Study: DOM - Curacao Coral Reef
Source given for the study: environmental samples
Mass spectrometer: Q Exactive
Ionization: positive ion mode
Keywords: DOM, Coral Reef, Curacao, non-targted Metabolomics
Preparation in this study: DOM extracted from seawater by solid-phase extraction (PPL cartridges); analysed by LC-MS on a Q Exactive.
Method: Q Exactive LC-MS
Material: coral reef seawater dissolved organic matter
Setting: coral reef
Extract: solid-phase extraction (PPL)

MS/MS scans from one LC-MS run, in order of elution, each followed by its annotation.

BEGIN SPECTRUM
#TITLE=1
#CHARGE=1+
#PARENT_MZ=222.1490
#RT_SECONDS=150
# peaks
87.0443 ... 32 C4H7O2+
91.0543 ... 423 C7H7+
122.0960 ... 14
130.0863 ... 81 C6H12NO2+ (loss of C7H8)
136.1123 ... 29 C9H14N+ (loss of C4H6O2)
162.0909 ... 29 C10H12NO+ (loss of C3H8O)
162.1278 ... 22 C11H16N+ (loss of C2H4O2)
164.1069 ... 23 C10H14NO+ (loss of C3H6O)
164.1436 ... 26 C11H18N+ (loss of C2H2O2)
176.1067 ... 72 C11H14NO+ (loss of C2H6O)
176.1256 ... 26
176.1426 ... 14
177.0542 ... 25
178.1216 ... 17
178.1586 ... 44 C12H20N+ (loss of CO2)
194.1165 ... 17
204.0664 ... 27
204.1010 ... 282
204.1204 ... 99
204.1378 ... 110 C13H18NO+ (loss of H2O)
222.1481 ... 1000 C13H20NO2+ precursor
END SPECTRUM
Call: Composition C13H20NO2+; not identified further.

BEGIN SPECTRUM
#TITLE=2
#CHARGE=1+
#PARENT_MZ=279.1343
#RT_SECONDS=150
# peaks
97.0762 ... 14 C5H9N2+
115.0754 ... 9 C6H11O2+
122.0602 ... 8 C7H8NO+
124.0758 ... 13 C7H10NO+
136.0758 ... 9 C8H10NO+
145.1011 ... 8 C11H13+
146.0640 ... 18
149.0235 ... 31 C8H5O3+
159.0819 ... 9
162.1282 ... 8 C11H16N+
173.0959 ... 8 C12H13O+
174.0913 ... 8 C11H12NO+
187.1116 ... 8 C13H15O+ (loss of CH4N2O3)
190.1225 ... 7 C12H16NO+ (loss of C2H3NO3)
192.1026 ... 8 C11H14NO2+ (loss of C3H5NO2)
207.1143 ... 14
215.1195 ... 8
216.0667 ... 7
216.1020 ... 13 C13H14NO2+ (loss of CH5NO2)
217.0983 ... 9
217.1334 ... 17 C13H17N2O+ (loss of CH2O3)
218.1181 ... 11 C13H16NO2+ (loss of CH3NO2)
219.1131 ... 16 C12H15N2O2+ (loss of C2H4O2)
233.0954 ... 9
233.1292 ... 44 C13H17N2O2+ (loss of CH2O2)
234.1125 ... 15 C13H16NO3+ (loss of CH3NO)
235.1442 ... 25 C13H19N2O2+ (loss of CO2)
243.1131 ... 25 C14H15N2O2+ (loss of 2 H2O)
247.1085 ... 11 C13H15N2O3+ (loss of CH4O)
251.1405 ... 10
261.0872 ... 28
261.1238 ... 174 C14H17N2O3+ (loss of H2O)
261.1605 ... 9
262.0710 ... 8
262.1060 ... 27
279.1353 ... 1000 C14H19N2O4+ precursor
END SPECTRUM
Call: Composition C14H19N2O4+; not identified further.

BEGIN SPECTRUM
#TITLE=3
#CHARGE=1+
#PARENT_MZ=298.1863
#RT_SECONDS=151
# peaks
80.0499 ... 31
87.0442 ... 190 C4H7O2+
89.0598 ... 373 C4H9O2+
95.0856 ... 34
103.0391 ... 836 C4H7O3+
103.0752 ... 63 C5H11O2+
119.0703 ... 38
121.0860 ... 290 C5H13O3+
126.0550 ... 143
131.0704 ... 281 C6H11O3+
133.0860 ... 543 C6H13O3+
137.0961 ... 46 C9H13O+
147.0654 ... 139 C6H11O4+
151.0968 ... 55 C6H15O4+
163.0968 ... 37
168.1021 ... 130 C9H14NO2+
177.1124 ... 37
186.1125 ... 263 C9H16NO3+
207.1228 ... 570 C9H19O5+ (loss of C3H9NO2)
234.1138 ... 35
235.1180 ... 301 C10H19O6+ (loss of C2H9NO)
253.1284 ... 1000 C10H21O7+ (loss of C2H7N)
262.1062 ... 40
280.0821 ... 44
280.1192 ... 108
280.1551 ... 38
280.1902 ... 186
281.1134 ... 57
END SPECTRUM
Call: Composition C12H28NO7+; not identified further.

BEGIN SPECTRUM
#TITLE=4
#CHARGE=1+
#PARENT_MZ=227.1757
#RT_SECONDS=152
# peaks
75.0443 ... 10 C3H7O2+
79.0544 ... 26 C6H7+
89.0597 ... 24
90.0632 ... 16
93.0700 ... 8
95.0492 ... 8
95.0854 ... 9 C7H11+
96.0808 ... 198 C6H10N+
97.0649 ... 11 C6H9O+
105.0699 ... 7
107.0854 ... 8
109.0649 ... 13 C7H9O+
111.0440 ... 8
113.1073 ... 37 C6H13N2+
114.0914 ... 144 C6H12NO+
115.0751 ... 10 C6H11O2+
117.0909 ... 8
118.0945 ... 9
121.0646 ... 9 C8H9O+
133.0857 ... 20
134.0894 ... 28
135.0800 ... 10 C9H11O+ (loss of C3H12N2O)
149.0598 ... 9
149.0962 ... 7
151.0755 ... 8
152.0789 ... 9
152.1000 ... 9
163.0753 ... 11
167.0698 ... 9
168.1016 ... 7
181.0853 ... 10
209.1375 ... 26
209.1649 ... 216 C12H21N2O+ (loss of H2O)
210.1118 ... 7
210.1414 ... 29
227.1755 ... 1000 C12H23N2O2+ precursor
END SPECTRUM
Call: Composition C12H23N2O2+; not identified further.

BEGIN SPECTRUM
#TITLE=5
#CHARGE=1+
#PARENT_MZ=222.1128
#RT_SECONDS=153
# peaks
91.0543 ... 48 C7H7+
147.0679 ... 148 C9H9NO+•
148.0758 ... 41 C9H10NO+ (loss of C3H6O2)
161.0836 ... 102 C10H11NO+•
176.1070 ... 696 C11H14NO+ (loss of CH2O2)
204.1021 ... 1000 C12H14NO2+ (loss of H2O)
204.1390 ... 36
222.1127 ... 983 C12H16NO3+ precursor
END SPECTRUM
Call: Ion C12H16NO3+, likely [M+H]+ of C12H15NO3; structure open.

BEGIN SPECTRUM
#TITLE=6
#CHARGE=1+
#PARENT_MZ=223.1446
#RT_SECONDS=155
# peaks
87.0442 ... 31 C4H7O2+
89.0598 ... 21
91.0213 ... 23
101.0598 ... 88 C5H9O2+
103.0391 ... 53
119.0493 ... 25 C8H7O+
119.0702 ... 19
120.0808 ... 15
135.0915 ... 18
147.0918 ... 42 C9H11N2+ (loss of C3H8O2)
148.0995 ... 25
149.0235 ... 186
150.0915 ... 52 C9H12NO+ (loss of C3H7NO)
164.1073 ... 46 C10H14NO+ (loss of C2H5NO)
165.0578 ... 20
177.0548 ... 40
177.1113 ... 72
178.0863 ... 56 C10H12NO2+ (loss of C2H7N)
205.1047 ... 101
205.1335 ... 471 C12H17N2O+ (loss of H2O)
223.1442 ... 1000 C12H19N2O2+ precursor
END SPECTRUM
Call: Composition C12H19N2O2+; not identified further.

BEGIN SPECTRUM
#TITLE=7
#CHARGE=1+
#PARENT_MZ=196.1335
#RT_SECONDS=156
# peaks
105.0700 ... 74 C8H9+ (loss of C3H9NO2)
119.0493 ... 96 C8H7O+ (loss of C3H11NO)
133.0649 ... 833 C9H9O+ (loss of C2H9NO)
137.0599 ... 37
151.0755 ... 154 C9H11O2+ (loss of C2H7N)
178.1228 ... 1000 C11H16NO+ (loss of H2O)
196.1328 ... 86 C11H18NO2+ precursor
END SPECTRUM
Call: Composition C11H18NO2+; not identified further.

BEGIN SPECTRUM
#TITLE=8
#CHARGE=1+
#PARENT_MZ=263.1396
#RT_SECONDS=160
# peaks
87.0442 ... 54 C4H7O2+
90.0462 ... 7
95.0490 ... 6 C6H7O+
111.0439 ... 7 C6H7O2+
115.0392 ... 9 C5H7O3+
125.0598 ... 7 C7H9O2+
153.0551 ... 13 C8H9O3+
157.1015 ... 6 C12H13+
159.0922 ... 11 C10H11N2+
162.0917 ... 13 C10H12NO+
175.0870 ... 8 C10H11N2O+ (loss of C4H8O2)
175.1231 ... 8 C11H15N2+ (loss of C3H4O3)
176.1073 ... 6 C11H14NO+ (loss of C3H5NO2)
189.1035 ... 12
199.1242 ... 6
201.1387 ... 23 C13H17N2+ (loss of CH2O3)
202.1241 ... 6
203.1195 ... 14
204.1027 ... 7 C12H14NO2+ (loss of C2H5NO)
217.1008 ... 19
217.1350 ... 26
218.0821 ... 8 C12H12NO3+ (loss of C2H7N)
219.1137 ... 9 C12H15N2O2+ (loss of C2H4O)
219.1502 ... 11 C13H19N2O+ (loss of CO2)
221.1296 ... 16
227.0823 ... 15
227.1186 ... 7 C14H15N2O+ (loss of 2 H2O)
231.1146 ... 16
235.1450 ... 9 C13H19N2O2+ (loss of CO)
244.9465 ... 13
245.0453 ... 14
245.0921 ... 45
245.1290 ... 151 C14H17N2O2+ (loss of H2O)
245.1667 ... 8
246.1131 ... 14 C14H16NO3+ (loss of NH3)
263.1400 ... 1000 C14H19N2O3+ precursor
END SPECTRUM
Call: Composition C14H19N2O3+; not identified further.

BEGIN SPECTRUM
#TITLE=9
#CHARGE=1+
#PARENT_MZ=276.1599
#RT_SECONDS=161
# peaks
96.0808 ... 8 C6H10N+
98.0600 ... 18 C5H8NO+
113.0597 ... 8 C6H9O2+
125.0600 ... 6 C7H9O2+
136.0757 ... 6 C8H10NO+
139.0754 ... 7 C8H11O2+
153.0555 ... 6 C8H9O3+
167.0702 ... 7 C9H11O3+
171.0806 ... 16 C12H11O+
177.0912 ... 8 C11H13O2+ (loss of C5H9NO)
181.0862 ... 9 C10H13O3+ (loss of C6H9N)
184.0970 ... 14 C9H14NO3+ (loss of C7H8)
184.1123 ... 6 C13H14N+ (loss of C3H8O3)
195.0657 ... 5
195.1016 ... 10 C11H15O3+ (loss of C5H7N)
197.1331 ... 6 C15H17+ (loss of CH5NO3)
202.1223 ... 6 C13H16NO+ (loss of C3H6O2)
204.1380 ... 14 C13H18NO+ (loss of C3H4O2)
205.0860 ... 6 C12H13O3+ (loss of C4H9N)
212.1077 ... 5 C14H14NO+ (loss of C2H8O2)
212.1434 ... 9 C15H18N+ (loss of CH2O2 + H2O)
213.0760 ... 7
214.1584 ... 8 C15H20N+ (loss of CH2O3)
216.1025 ... 6 C13H14NO2+ (loss of C3H8O)
216.1384 ... 8 C14H18NO+ (loss of C2H4O2)
223.0965 ... 12
230.1174 ... 18 C14H16NO2+ (loss of C2H6O)
230.1532 ... 16 C15H20NO+ (loss of CH2O2)
232.1695 ... 15 C15H22NO+ (loss of CO2)
240.1392 ... 15 C16H18NO+ (loss of 2 H2O)
241.0708 ... 6
241.1068 ... 15
258.1160 ... 12
258.1489 ... 56 C16H20NO2+ (loss of H2O)
259.1135 ... 10
276.1598 ... 1000 C16H22NO3+ precursor
END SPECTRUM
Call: Composition C16H22NO3+; not identified further.

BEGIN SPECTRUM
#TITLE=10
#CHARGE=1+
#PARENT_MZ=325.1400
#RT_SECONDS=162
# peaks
83.0493 ... 49 C5H7O+
110.0600 ... 46 C6H8NO+
122.0713 ... 85
123.0793 ... 82
124.0758 ... 68 C7H10NO+
138.0915 ... 57 C8H12NO+
140.0707 ... 297 C7H10NO2+
145.1014 ... 61 C11H13+
147.0809 ... 70 C10H11O+
159.0805 ... 58 C11H11O+
173.0964 ... 79 C12H13O+
187.0753 ... 55 C12H11O2+
191.1073 ... 45 C12H15O2+
201.0912 ... 49 C13H13O2+
205.0850 ... 88
218.1177 ... 70 C13H16NO2+
219.1009 ... 48 C13H15O3+
237.1249 ... 48
243.1027 ... 53
246.1129 ... 52 C14H16NO3+ (loss of CH5NO3)
247.0984 ... 72
261.1212 ... 89
262.1071 ... 124 C14H16NO4+ (loss of CH5NO2)
263.1407 ... 59
265.1103 ... 63
279.0909 ... 54
279.1346 ... 129 C14H19N2O4+ (loss of CH2O2)
280.1180 ... 66 C14H18NO5+ (loss of CH3NO)
289.1172 ... 145
290.1029 ... 105 C15H16NO5+ (loss of H2O + NH3)
293.1609 ... 203
307.0901 ... 82
307.1286 ... 510 C15H19N2O5+ (loss of H2O)
307.1672 ... 101
308.1118 ... 198
325.1402 ... 1000 C15H21N2O6+ precursor
END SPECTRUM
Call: Composition C15H21N2O6+; not identified further.

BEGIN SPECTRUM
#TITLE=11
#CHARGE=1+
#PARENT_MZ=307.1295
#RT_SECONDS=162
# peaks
83.0495 ... 20 C5H7O+
84.0446 ... 26 C4H6NO+
84.0810 ... 133 C5H10N+
86.0602 ... 17 C4H8NO+
105.0699 ... 21 C8H9+
109.0651 ... 19 C7H9O+
110.0603 ... 20 C6H8NO+
119.0857 ... 17 C9H11+
145.1010 ... 22 C11H13+
157.1010 ... 20 C12H13+
169.1340 ... 20
173.0963 ... 23 C12H13O+
178.1097 ... 36 C10H14N2O+•
201.0906 ... 21 C13H13O2+
215.1389 ... 108
216.1018 ... 22 C13H14NO2+ (loss of C2H5NO3)
217.1338 ... 24 C13H17N2O+ (loss of C2H2O4)
243.1115 ... 28
243.1709 ... 117
244.0685 ... 38
244.0966 ... 26 C14H14NO3+ (loss of CH5NO2)
245.1289 ... 179 C14H17N2O2+ (loss of CH2O3)
246.1132 ... 21 C14H16NO3+ (loss of CH3NO2)
247.1077 ... 32 C13H15N2O3+ (loss of C2H4O2)
261.1229 ... 61 C14H17N2O3+ (loss of CH2O2)
261.1598 ... 17
262.0794 ... 29
262.1086 ... 33
263.1395 ... 122 C14H19N2O3+ (loss of CO2)
271.1085 ... 163 C15H15N2O3+ (loss of 2 H2O)
279.1346 ... 25 C14H19N2O4+ (loss of CO)
289.0829 ... 23
289.1183 ... 259 C15H17N2O4+ (loss of H2O)
289.1549 ... 103
290.1025 ... 30 C15H16NO5+ (loss of NH3)
307.1296 ... 1000 C15H19N2O5+ precursor
END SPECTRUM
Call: Tentative composition C15H19N2O5+.

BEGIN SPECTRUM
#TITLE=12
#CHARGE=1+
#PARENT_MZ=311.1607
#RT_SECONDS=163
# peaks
83.0493 ... 18 C5H7O+
86.0966 ... 15
95.0492 ... 18 C6H7O+
98.0600 ... 15
119.0855 ... 16
124.0758 ... 61 C7H10NO+
138.0551 ... 105 C7H8NO2+
156.0655 ... 42 C7H10NO3+
159.0807 ... 17 C11H11O+
159.1171 ... 16
163.0753 ... 15
179.1180 ... 418 C10H15N2O+
180.1255 ... 26
182.0914 ... 19
215.1186 ... 41 C13H15N2O+ (loss of C2H8O4)
216.1259 ... 18
219.0994 ... 20
220.0968 ... 16
231.1510 ... 24
247.1059 ... 23
247.1433 ... 19 C14H19N2O2+ (loss of CH2O2 + H2O)
248.0917 ... 23 C13H14NO4+ (loss of C2H9NO)
249.1252 ... 20
249.1600 ... 304 C14H21N2O2+ (loss of CH2O3)
250.1074 ... 23 C13H16NO4+ (loss of C2H7NO)
265.1182 ... 37 C13H17N2O4+ (loss of C2H6O)
266.1028 ... 15
267.1335 ... 20 C13H19N2O4+ (loss of C2H4O)
275.1027 ... 33
275.1391 ... 189 C15H19N2O3+ (loss of 2 H2O)
276.0869 ... 21
293.1130 ... 117
293.1497 ... 255 C15H21N2O4+ (loss of H2O)
294.0980 ... 28
294.1354 ... 37
311.1609 ... 1000 C15H23N2O5+ precursor
END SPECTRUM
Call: Tentative composition C15H23N2O5+.
